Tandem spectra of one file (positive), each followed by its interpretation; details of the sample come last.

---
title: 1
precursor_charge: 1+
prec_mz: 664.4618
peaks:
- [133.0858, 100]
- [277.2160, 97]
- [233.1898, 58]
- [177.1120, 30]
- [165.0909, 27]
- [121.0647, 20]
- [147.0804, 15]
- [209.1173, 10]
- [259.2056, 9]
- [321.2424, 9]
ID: Ion C34H66NO11+, likely [M+NH4]+ of C34H62O11; structure open. Class: Benzene and substituted derivatives. It comes off at 5.7 min.
Annotated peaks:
121.0647 C8H9O+
133.0858 C6H13O3+
147.0804 C10H11O+
165.0909 C10H13O2+
177.1120 C8H17O4+
209.1173 C12H17O3+
233.1898 C16H25O+
259.2056 C18H27O+
277.2160 C18H29O2+
321.2424 C20H33O3+
Candidates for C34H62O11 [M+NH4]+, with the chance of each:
Oxtoxynol-10, CC(C)(C)CC(C)(C)c1ccc(OCCOCCOCCOCCOCCOCCOCCOCCOCCOCCO)cc1: 0.47
CCCCCCCCc1ccc(OCCOCCOCCOCCOCCOCCOCCOCCOCCOCCO)cc1: 0.09
CCCCCC(C)(C)c1ccc(OCCOCCOCCOCCOCCOCCOCCOCCOCCOCCO)cc1: 0.03
something else: 0.41

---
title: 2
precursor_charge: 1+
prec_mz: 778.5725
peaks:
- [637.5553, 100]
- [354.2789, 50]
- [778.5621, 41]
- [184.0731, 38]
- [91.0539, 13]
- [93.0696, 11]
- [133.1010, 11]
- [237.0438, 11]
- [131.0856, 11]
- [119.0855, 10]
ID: The ion is C45H81NO7P+. Class: Glycerophospholipids. It comes off at 21.7 min.
Annotated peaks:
91.0539 C7H7+
93.0696 C7H9+
119.0855 C9H11+
131.0856 C10H11+
133.1010 C10H13+
184.0731 C5H15NO4P+
354.2789 C24H36NO+
637.5553 C43H73O3+

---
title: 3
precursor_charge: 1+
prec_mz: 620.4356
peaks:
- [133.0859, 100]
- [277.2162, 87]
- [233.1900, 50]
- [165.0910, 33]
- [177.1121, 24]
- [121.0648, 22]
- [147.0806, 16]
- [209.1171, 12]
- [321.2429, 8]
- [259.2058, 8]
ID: Ion C32H62NO10+, likely [M+NH4]+ of C32H58O10; structure open. Class: Benzene and substituted derivatives. It comes off at 5.8 min.
Annotated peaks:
121.0648 C8H9O+
133.0859 C6H13O3+
147.0806 C10H11O+
165.0910 C10H13O2+
177.1121 C8H17O4+
209.1171 C12H17O3+
233.1900 C16H25O+
259.2058 C18H27O+
277.2162 C18H29O2+
321.2429 C20H33O3+
Candidates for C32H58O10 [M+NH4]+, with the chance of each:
Igepal CA, CC(C)(C)CC(C)(C)c1ccc(OCCOCCOCCOCCOCCOCCOCCOCCOCCO)cc1: 0.44
CCCCCCCCc1ccc(OCCOCCOCCOCCOCCOCCOCCOCCOCCO)cc1: 0.14
something else: 0.42

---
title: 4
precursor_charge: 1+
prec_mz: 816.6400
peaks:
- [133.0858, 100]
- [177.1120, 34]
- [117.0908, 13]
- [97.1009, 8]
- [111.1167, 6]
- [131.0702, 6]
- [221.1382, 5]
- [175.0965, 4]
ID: Ion C42H90NO13+, likely [M+NH4]+ of C42H86O13; structure open. Class: Organooxygen compounds. It comes off at 11.6 min.
Annotated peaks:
97.1009 C7H13+
111.1167 C8H15+
117.0908 C6H13O2+
131.0702 C6H11O3+
133.0858 C6H13O3+
175.0965 C8H15O4+
177.1120 C8H17O4+
221.1382 C10H21O5+
Candidates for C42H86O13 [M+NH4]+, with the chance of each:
CCCCCCCCCCCCCCCCCCOCCOCCOCCOCCOCCOCCOCCOCCOCCOCCOCCOCCO: 0.49
something else: 0.51

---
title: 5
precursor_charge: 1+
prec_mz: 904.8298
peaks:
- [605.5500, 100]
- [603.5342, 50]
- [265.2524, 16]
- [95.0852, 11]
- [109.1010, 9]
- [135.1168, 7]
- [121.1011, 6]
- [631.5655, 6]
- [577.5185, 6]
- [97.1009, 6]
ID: Level 3: TG 54:2 | C57H106O6 | [M+NH4]+. It comes off at 28.5 min.
Annotated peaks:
95.0852 C7H11+
97.1009 C7H13+
109.1010 C8H13+
121.1011 C9H13+
135.1168 C10H15+
265.2524 C18H33O+
577.5185 C37H69O4+
603.5342 C39H71O4+
605.5500 C39H73O4+
631.5655 C41H75O4+

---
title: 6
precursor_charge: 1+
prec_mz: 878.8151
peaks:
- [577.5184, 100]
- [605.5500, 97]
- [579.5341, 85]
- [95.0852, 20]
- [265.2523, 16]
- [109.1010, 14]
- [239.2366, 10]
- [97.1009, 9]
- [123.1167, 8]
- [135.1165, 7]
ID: [M+NH4]+ of TG 52:1, C55H104O6 (rule-based lipid annotation). It comes off at 28.6 min.
Annotated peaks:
95.0852 C7H11+
97.1009 C7H13+
109.1010 C8H13+
123.1167 C9H15+
135.1165 C10H15+
239.2366 C16H31O+
265.2523 C18H33O+
577.5184 C37H69O4+
579.5341 C37H71O4+
605.5500 C39H73O4+

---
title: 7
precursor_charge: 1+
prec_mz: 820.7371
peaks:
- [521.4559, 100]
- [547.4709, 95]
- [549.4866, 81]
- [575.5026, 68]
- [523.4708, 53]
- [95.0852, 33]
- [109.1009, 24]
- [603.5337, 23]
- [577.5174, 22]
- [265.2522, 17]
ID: triacylglycerol; TG 48:2; C51H94O6; [M+NH4]+. It comes off at 27.1 min.
Annotated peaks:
95.0852 C7H11+
109.1009 C8H13+
265.2522 C18H33O+
521.4559 C33H61O4+
523.4708 C33H63O4+
547.4709 C35H63O4+
549.4866 C35H65O4+
575.5026 C37H67O4+
577.5174 C37H69O4+
603.5337 C39H71O4+

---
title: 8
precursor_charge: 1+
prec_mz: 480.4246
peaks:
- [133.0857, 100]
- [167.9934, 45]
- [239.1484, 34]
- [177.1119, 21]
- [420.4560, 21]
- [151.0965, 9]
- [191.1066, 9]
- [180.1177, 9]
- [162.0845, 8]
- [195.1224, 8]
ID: Ion C26H58NO6+, likely [M+NH4]+ of C26H54O6; structure open. Class: Organooxygen compounds. It comes off at 11.1 min.
Annotated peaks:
151.0965 C6H15O4+
195.1224 C8H19O5+
239.1484 C10H23O6+
Candidates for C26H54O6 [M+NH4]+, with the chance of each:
2-[2-[2-[2-(2-hexadecoxyethoxy)ethoxy]ethoxy]ethoxy]ethanol, CCCCCCCCCCCCCCCCOCCOCCOCCOCCOCCO: 0.52
something else: 0.48

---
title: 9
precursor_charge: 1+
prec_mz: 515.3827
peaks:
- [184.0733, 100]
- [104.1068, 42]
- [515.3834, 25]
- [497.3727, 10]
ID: Formula only (level 4): C31H50N2O4, [M+H]+. It comes off at 7.2 min.
Annotated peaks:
104.1068 C5H14NO+
184.0733 C9H12O4+•
497.3727 C31H49N2O3+ (H2O lost)
515.3834 precursor

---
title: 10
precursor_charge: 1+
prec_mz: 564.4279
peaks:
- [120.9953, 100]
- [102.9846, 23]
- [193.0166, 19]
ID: The ion is C30H62NO6S+. It comes off at 16.7 min.
Annotated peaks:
102.9846 C3H3O2S+
120.9953 C3H5O3S+
193.0166 C6H9O5S+

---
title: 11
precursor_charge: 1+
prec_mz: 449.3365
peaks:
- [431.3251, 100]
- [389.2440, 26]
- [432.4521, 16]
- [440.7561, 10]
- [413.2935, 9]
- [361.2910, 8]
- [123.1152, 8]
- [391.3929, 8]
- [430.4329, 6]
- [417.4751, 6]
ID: The ion is C26H45N2O4+. It comes off at 12.2 min.
Annotated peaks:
431.3251 C26H43N2O3+ (H2O lost)

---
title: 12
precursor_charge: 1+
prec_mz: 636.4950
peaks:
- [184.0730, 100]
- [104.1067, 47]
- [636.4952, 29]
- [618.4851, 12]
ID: C34H70NO7P, seen as [M+H]+: LPC 26:0. Class: lysophosphatidylcholine. It comes off at 18.3 min.
Annotated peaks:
104.1067 C5H14NO+
184.0730 C5H15NO4P+
636.4952 precursor

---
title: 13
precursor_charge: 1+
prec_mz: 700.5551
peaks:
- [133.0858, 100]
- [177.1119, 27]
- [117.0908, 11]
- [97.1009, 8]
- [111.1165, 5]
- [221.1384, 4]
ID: Ion C36H78NO11+, likely [M+NH4]+ of C36H74O11; structure open. Class: Organooxygen compounds. It comes off at 10.0 min.
Annotated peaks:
97.1009 C7H13+
111.1165 C8H15+
117.0908 C6H13O2+
133.0858 C6H13O3+
177.1119 C8H17O4+
221.1384 C10H21O5+
Candidates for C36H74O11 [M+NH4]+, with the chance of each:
CCCCCCCCCCCCCCCCOCCOCCOCCOCCOCCOCCOCCOCCOCCOCCO: 0.50
something else: 0.50

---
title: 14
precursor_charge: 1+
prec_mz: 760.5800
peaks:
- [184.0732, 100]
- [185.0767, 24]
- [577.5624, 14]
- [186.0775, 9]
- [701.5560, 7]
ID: PC 34:1, C42H82NO8P, [M+H]+; phosphatidylcholine by its class-specific fragments. It comes off at 18.9 min.
Annotated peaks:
184.0732 C5H15NO4P+

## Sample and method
MS platform: LTQ Velos ETD
Sample: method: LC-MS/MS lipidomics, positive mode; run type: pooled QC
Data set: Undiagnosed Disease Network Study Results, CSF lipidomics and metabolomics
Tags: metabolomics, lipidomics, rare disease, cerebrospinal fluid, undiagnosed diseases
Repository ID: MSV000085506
